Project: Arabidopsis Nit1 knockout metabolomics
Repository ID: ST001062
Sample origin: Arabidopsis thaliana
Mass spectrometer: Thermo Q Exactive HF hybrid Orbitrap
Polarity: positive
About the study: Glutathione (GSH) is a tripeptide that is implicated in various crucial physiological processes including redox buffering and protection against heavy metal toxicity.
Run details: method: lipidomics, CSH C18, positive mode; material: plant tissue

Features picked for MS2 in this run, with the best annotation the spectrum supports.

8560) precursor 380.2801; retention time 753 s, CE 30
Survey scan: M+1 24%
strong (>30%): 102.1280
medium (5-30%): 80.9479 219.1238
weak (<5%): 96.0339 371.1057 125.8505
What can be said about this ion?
Ion formula C22H38NO4+; adduct and structure open.
Peaks: m/z 102.1280 C6H16N+

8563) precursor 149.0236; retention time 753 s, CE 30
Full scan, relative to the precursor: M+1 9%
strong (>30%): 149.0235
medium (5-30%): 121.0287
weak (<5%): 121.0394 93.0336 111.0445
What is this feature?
Ion formula C8H5O3+; adduct and structure open.
Peaks: m/z 93.0336 C6H5O+ (loss of C2O2) | m/z 121.0287 C7H5O2+ (loss of CO) | m/z 149.0235 C8H5O3+ precursor

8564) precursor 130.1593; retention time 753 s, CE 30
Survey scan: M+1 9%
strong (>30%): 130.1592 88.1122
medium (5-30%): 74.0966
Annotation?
Ion formula C8H20N+; adduct and structure open.
Peaks: m/z 74.0966 C4H12N+ (loss of C4H8) | m/z 88.1122 C5H14N+ (loss of C3H6) | m/z 130.1592 C8H20N+ precursor

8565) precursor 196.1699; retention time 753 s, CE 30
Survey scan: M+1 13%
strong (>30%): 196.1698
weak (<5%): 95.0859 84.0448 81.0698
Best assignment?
Ion formula C12H22NO+; adduct and structure open.
Peaks: m/z 81.0698 C6H9+ | m/z 84.0448 C4H6NO+ | m/z 95.0859 C7H11+ | m/z 196.1698 C12H22NO+ precursor

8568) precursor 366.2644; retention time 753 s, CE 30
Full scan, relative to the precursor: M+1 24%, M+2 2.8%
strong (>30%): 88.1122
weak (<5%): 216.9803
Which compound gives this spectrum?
Ion formula C21H36NO4+; adduct and structure open.
Candidates for C21H32O4 [M+NH4]+, with the chance of each: CC(=O)C1(O)CCC2C3CCC4CC(O)CCC4(C)C3C(=O)CC21C (0.11) | something else (0.89)
Peaks: m/z 88.1122 C5H14N+

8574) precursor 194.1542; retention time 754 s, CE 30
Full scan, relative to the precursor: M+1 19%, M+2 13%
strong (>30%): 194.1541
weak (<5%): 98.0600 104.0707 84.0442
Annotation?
Ion formula C12H20NO+; adduct and structure open.
Peaks: m/z 84.0442 C4H6NO+ | m/z 98.0600 C5H8NO+ (loss of C7H12) | m/z 194.1541 C12H20NO+ precursor

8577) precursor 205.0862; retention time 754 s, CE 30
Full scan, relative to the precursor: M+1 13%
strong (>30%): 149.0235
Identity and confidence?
Ion formula C12H13O3+; adduct and structure open.
Peaks: m/z 149.0235 C8H5O3+ (loss of C4H8)

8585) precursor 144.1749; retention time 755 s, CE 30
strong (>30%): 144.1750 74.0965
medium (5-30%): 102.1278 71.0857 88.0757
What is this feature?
C9H22N+; most likely C9H21N as [M+H]+. No structure assigned.
Peaks: m/z 71.0857 C5H11+ (loss of C4H11N) | m/z 74.0965 C4H12N+ (loss of C5H10) | m/z 102.1278 C6H16N+ (loss of C3H6) | m/z 144.1750 C9H22N+ precursor

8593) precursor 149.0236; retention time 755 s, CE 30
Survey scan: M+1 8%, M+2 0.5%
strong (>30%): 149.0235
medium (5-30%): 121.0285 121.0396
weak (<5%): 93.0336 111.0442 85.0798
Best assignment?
Ion formula C8H5O3+; adduct and structure open.
Peaks: m/z 93.0336 C6H5O+ (loss of C2O2) | m/z 121.0285 C7H5O2+ (loss of CO) | m/z 149.0235 C8H5O3+ precursor

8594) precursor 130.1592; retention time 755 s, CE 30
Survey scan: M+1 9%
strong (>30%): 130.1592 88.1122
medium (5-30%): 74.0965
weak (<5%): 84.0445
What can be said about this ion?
Ion formula C8H20N+; adduct and structure open.
Peaks: m/z 74.0965 C4H12N+ (loss of C4H8) | m/z 88.1122 C5H14N+ (loss of C3H6) | m/z 130.1592 C8H20N+ precursor

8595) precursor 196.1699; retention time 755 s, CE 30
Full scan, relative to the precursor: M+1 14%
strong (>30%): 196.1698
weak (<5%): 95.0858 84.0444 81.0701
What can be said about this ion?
Ion formula C12H22NO+; adduct and structure open.
Peaks: m/z 81.0701 C6H9+ | m/z 84.0444 C4H6NO+ | m/z 95.0858 C7H11+ | m/z 196.1698 C12H22NO+ precursor

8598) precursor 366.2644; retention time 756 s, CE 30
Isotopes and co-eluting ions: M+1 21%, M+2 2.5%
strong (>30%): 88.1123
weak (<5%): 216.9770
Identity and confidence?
Ion formula C21H36NO4+; adduct and structure open.
Candidates for C21H32O4 [M+NH4]+, with the chance of each: CC(=O)C1(O)CCC2C3CCC4CC(O)CCC4(C)C3C(=O)CC21C (0.11) | something else (0.89)
Peaks: m/z 88.1123 C5H14N+

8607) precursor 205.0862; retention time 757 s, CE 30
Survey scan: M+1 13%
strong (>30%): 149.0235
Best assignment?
Ion formula C12H13O3+; adduct and structure open.
Peaks: m/z 149.0235 C8H5O3+ (loss of C4H8)

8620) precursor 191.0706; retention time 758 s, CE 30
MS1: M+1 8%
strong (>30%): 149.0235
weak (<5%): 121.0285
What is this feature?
Ion formula C11H11O3+; adduct and structure open.
Candidates for C11H12O4 [M+H-H2O]+, with the chance of each: 2-propoxycarbonylbenzoic acid, CCCOC(=O)c1ccccc1C(=O)O (0.30) | something else (0.70)
Peaks: m/z 149.0235 C8H5O3+ (loss of C3H6)

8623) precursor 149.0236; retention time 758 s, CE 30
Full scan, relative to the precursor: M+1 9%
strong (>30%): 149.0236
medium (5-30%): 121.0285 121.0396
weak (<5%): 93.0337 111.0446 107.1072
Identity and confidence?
Ion formula C8H5O3+; adduct and structure open.
Peaks: m/z 93.0337 C6H5O+ (loss of C2O2) | m/z 121.0285 C7H5O2+ (loss of CO) | m/z 149.0236 C8H5O3+ precursor

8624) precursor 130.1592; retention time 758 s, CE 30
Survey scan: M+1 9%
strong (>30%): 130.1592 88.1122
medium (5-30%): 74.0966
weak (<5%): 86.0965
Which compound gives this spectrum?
Ion formula C8H20N+; adduct and structure open. Likely class: Organonitrogen compounds.
Peaks: m/z 74.0966 C4H12N+ (loss of C4H8) | m/z 88.1122 C5H14N+ (loss of C3H6) | m/z 130.1592 C8H20N+ precursor

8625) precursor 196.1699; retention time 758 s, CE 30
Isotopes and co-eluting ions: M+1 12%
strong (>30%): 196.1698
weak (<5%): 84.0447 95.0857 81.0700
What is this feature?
Ion formula C12H22NO+; adduct and structure open.
Peaks: m/z 81.0700 C6H9+ | m/z 84.0447 C4H6NO+ | m/z 95.0857 C7H11+ | m/z 196.1698 C12H22NO+ precursor

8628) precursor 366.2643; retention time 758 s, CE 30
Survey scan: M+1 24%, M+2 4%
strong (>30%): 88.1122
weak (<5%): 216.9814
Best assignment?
Ion formula C21H36NO4+; adduct and structure open.
Candidates for C21H32O4 [M+NH4]+, with the chance of each: CC(=O)C1(O)CCC2C3CCC4CC(O)CCC4(C)C3C(=O)CC21C (0.11) | something else (0.89)
Peaks: m/z 88.1122 C5H14N+

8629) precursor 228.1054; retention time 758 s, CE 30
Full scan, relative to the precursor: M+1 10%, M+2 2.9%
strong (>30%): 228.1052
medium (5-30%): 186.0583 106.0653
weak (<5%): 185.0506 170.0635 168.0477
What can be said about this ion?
C11H18NO2S+ fits the precursor and fragments; [M+H]+ of C11H17NO2S. Structure not assigned.
Peaks: m/z 106.0653 C7H8N+ | m/z 168.0477 C8H10NOS+ (loss of C3H8O) | m/z 170.0635 C8H12NOS+ (loss of C3H6O) | m/z 185.0506 C8H11NO2S+• | m/z 186.0583 C8H12NO2S+ (loss of C3H6) | m/z 228.1052 C11H18NO2S+ precursor

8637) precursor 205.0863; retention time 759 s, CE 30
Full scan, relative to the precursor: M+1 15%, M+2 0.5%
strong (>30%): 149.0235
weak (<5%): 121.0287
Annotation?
Ion formula C12H13O3+; adduct and structure open.
Candidates, with the chance of each: 4-acetyl-2-prop-2-enoxybenzaldehyde, C=CCOc1cc(C(C)=O)ccc1C=O as [M+H]+ (0.06) | Monobutyl phthalate, CCCCOC(=O)c1ccccc1C(=O)O as [M+H-H2O]+ (0.04) | something else (0.90)
Peaks: m/z 149.0235 C8H5O3+ (loss of C4H8)

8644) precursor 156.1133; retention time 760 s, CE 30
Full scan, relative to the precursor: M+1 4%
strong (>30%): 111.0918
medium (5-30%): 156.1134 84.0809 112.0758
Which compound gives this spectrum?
Ion formula C7H14N3O+; adduct and structure open.
Peaks: m/z 84.0809 C5H10N+ (loss of C2H4N2O) | m/z 111.0918 C6H11N2+ (loss of CH3NO) | m/z 112.0758 C6H10NO+ (loss of CH4N2) | m/z 156.1134 C7H14N3O+ precursor

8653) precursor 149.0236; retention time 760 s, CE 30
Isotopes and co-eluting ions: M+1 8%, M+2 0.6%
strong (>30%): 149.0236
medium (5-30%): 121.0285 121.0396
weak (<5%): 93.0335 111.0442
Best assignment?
Ion formula C8H5O3+; adduct and structure open.
Peaks: m/z 93.0335 C6H5O+ (loss of C2O2) | m/z 121.0285 C7H5O2+ (loss of CO) | m/z 149.0236 C8H5O3+ precursor
